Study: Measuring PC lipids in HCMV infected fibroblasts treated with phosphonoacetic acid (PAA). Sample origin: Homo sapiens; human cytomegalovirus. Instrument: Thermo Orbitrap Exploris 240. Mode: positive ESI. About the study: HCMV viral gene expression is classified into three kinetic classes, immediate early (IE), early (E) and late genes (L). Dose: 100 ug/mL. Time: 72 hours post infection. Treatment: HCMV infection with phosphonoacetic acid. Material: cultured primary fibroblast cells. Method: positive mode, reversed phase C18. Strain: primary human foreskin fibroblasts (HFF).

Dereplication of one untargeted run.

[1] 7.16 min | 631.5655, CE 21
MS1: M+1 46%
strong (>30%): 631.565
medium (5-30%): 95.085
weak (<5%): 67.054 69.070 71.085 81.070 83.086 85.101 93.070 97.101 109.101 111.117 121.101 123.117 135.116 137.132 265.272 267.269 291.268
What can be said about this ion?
Composition C41H75O4+; not identified further. Likely class: Glycerolipids. Estimated probability 0.95.
Peak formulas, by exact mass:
  631.565 C41H75O4+ (precursor)
  291.268 C20H35O+
  267.269 C18H35O+
  137.132 C10H17+
  135.116 C10H15+
  123.117 C9H15+
  121.101 C9H13+
  111.117 C8H15+
  109.101 C8H13+
  97.101 C7H13+
  95.085 C7H11+
  93.070 C7H9+
  85.101 C6H13+
  83.086 C6H11+
  81.070 C6H9+
  71.085 C5H11+
  69.070 C5H9+
  67.054 C5H7+

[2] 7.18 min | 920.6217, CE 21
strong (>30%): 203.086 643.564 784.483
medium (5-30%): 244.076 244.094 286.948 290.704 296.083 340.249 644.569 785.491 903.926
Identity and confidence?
Precursor ion composition C48H91NO13P+; no structure assigned.
Peak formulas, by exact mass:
  643.564 C42H75O4+
  244.094 C7H19NO6P+
  244.076 C17H10NO+
  203.086 C16H11+

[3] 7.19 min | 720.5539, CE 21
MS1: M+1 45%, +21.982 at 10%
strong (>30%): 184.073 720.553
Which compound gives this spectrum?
Composition C39H79NO8P+; not identified further. Likely class: Glycerophospholipids. Estimated probability 0.99.
Peak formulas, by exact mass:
  720.553 C39H79NO8P+ (precursor)
  184.073 C5H15NO4P+

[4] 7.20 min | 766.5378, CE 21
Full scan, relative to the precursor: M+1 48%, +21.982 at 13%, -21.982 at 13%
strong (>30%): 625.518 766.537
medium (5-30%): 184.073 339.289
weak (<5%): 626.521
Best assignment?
Composition C43H77NO8P+; not identified further. Likely class: Glycerophospholipids. Estimated probability 1.00.
Peak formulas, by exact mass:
  766.537 C43H77NO8P+ (precursor)
  625.518 C41H69O4+ (loss of C2H8NO4P)
  339.289 C21H39O3+
  184.073 C5H15NO4P+

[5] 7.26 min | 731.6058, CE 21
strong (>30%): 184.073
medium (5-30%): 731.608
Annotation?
Composition C41H84N2O6P+; not identified further. Estimated probability 1.00.
Peak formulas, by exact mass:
  731.608 C41H84N2O6P+ (precursor)
  184.073 C5H15NO4P+

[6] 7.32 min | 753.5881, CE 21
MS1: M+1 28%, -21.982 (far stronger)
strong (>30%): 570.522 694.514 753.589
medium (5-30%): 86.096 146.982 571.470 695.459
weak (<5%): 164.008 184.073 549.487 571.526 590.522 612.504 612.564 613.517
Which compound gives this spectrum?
Composition C41H83N2NaO6P+; not identified further. Likely class: Sphingolipids. Estimated probability 0.97.
Peak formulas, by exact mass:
  753.589 C41H83N2NaO6P+ (precursor)
  694.514 C38H74NNaO6P+ (loss of C3H9N)
  570.522 C36H69NNaO2+ (loss of C5H14NO4P)
  164.008 C2H8NNaO4P+
  146.982 C2H5NaO4P+
  86.096 C5H12N+

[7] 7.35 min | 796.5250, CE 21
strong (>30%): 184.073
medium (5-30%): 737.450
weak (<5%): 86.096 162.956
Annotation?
[M+K]+ of PC 34:2, C42H80NO8P. Another ion of the same compound would help confirm this. Estimated probability 0.93.
Peak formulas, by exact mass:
  737.450 C39H71KO8P+ (loss of C3H9N)

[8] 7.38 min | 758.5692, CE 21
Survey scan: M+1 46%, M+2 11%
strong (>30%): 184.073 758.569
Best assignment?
C42H81NO8P+; most likely C42H80NO8P as [M+H]+. No structure assigned. Likely class: Glycerophospholipids. Estimated probability 1.00.
Peak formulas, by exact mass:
  758.569 C42H81NO8P+ (precursor)
  184.073 C5H15NO4P+

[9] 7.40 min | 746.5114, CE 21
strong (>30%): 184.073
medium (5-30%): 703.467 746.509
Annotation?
Composition C41H74NNaO7P+; not identified further. Likely class: Glycerophospholipids. Another ion of the same compound would help confirm this. Estimated probability 0.93.
Peak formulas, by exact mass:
  746.509 C41H74NNaO7P+ (precursor)
  703.467 C39H69NaO7P+ (loss of C2H5N)

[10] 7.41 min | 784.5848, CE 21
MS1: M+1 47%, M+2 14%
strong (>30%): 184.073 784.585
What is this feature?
C44H83NO8P+; most likely C44H82NO8P as [M+H]+. No structure assigned. Estimated probability 1.00.
Peak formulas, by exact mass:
  784.585 C44H83NO8P+ (precursor)
  184.073 C5H15NO4P+

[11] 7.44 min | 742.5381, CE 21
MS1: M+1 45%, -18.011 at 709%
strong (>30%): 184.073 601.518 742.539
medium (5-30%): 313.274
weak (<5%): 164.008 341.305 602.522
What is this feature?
Composition C41H77NO8P+; not identified further. Likely class: Glycerophospholipids. Estimated probability 1.00.
Peak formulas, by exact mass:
  742.539 C41H77NO8P+ (precursor)
  601.518 C39H69O4+ (loss of C2H8NO4P)
  313.274 C19H37O3+
  184.073 C5H15NO4P+

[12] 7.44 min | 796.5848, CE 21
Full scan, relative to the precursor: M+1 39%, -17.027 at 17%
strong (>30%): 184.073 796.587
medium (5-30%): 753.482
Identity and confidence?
Composition C45H83NO8P+; not identified further. Likely class: Glycerophospholipids. Estimated probability 0.95.
Peak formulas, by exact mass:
  796.587 C45H83NO8P+ (precursor)
  184.073 C5H15NO4P+

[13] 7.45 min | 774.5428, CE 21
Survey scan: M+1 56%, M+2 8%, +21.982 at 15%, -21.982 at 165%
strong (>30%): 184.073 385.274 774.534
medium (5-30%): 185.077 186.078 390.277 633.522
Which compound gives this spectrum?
Composition C45H77NO7P+; not identified further. Estimated probability 0.99.
Peak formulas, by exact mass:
  774.534 C45H77NO7P+ (precursor)
  390.277 C20H41NO4P+
  385.274 C25H37O3+
  184.073 C5H15NO4P+

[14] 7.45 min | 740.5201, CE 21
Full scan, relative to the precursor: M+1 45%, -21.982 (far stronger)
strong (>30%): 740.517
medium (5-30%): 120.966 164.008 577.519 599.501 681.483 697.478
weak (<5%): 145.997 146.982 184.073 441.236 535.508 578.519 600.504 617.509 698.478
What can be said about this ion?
Composition C39H76NNaO8P+; not identified further. Likely class: Glycerophospholipids. Estimated probability 0.92.
Peak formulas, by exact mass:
  740.517 C39H76NNaO8P+ (precursor)
  697.478 C37H71NaO8P+ (loss of C2H5N)
  681.483 C37H71NaO7P+ (loss of C2H5NO)
  599.501 C37H68NaO4+ (loss of C2H8NO4P)
  577.519 C37H69O4+ (loss of C2H7NNaO4P)
  535.508 C35H67O3+
  441.236 C21H39NaO6P+
  164.008 C2H8NNaO4P+
  146.982 C2H5NaO4P+

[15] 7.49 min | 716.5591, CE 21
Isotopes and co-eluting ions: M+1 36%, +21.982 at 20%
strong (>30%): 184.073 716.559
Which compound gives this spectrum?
C40H79NO7P+; most likely C40H78NO7P as [M+H]+. No structure assigned. Likely class: Glycerophospholipids. Estimated probability 0.98.
Peak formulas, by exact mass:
  716.559 C40H79NO7P+ (precursor)
  184.073 C5H15NO4P+

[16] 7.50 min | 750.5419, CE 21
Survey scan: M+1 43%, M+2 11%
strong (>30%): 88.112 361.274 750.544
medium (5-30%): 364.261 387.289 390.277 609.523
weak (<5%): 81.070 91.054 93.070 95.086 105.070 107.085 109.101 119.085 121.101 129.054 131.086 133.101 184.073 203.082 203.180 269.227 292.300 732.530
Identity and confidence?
Composition C43H77NO7P+; not identified further. Estimated probability 0.96.
Peak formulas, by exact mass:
  750.544 C43H77NO7P+ (precursor)
  609.523 C41H69O3+ (loss of C2H8NO4P)
  390.277 C20H41NO4P+
  387.289 C25H39O3+
  364.261 C18H39NO4P+
  361.274 C23H37O3+
  269.227 C20H29+
  203.180 C15H23+
  203.082 C9H16O3P+
  184.073 C5H15NO4P+
  133.101 C10H13+
  131.086 C10H11+
  121.101 C9H13+
  119.085 C9H11+
  109.101 C8H13+
  95.086 C7H11+
  91.054 C7H7+
  88.112 C5H14N+
  81.070 C6H9+

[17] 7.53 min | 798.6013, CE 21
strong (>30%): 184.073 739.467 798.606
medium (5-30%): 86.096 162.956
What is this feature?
C45H85NO8P+; most likely C45H84NO8P as [M+H]+. No structure assigned. Likely class: Glycerophospholipids. Estimated probability 1.00.
Peak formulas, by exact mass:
  798.606 C45H85NO8P+ (precursor)
  184.073 C5H15NO4P+
  86.096 C5H12N+

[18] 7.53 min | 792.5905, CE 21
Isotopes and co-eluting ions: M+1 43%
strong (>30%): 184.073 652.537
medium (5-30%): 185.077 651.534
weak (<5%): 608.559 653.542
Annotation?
ether phosphatidylcholine; PC O-38:6; C46H82NO7P; [M+H]+.
Peak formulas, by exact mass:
  184.073 C5H15NO4P+
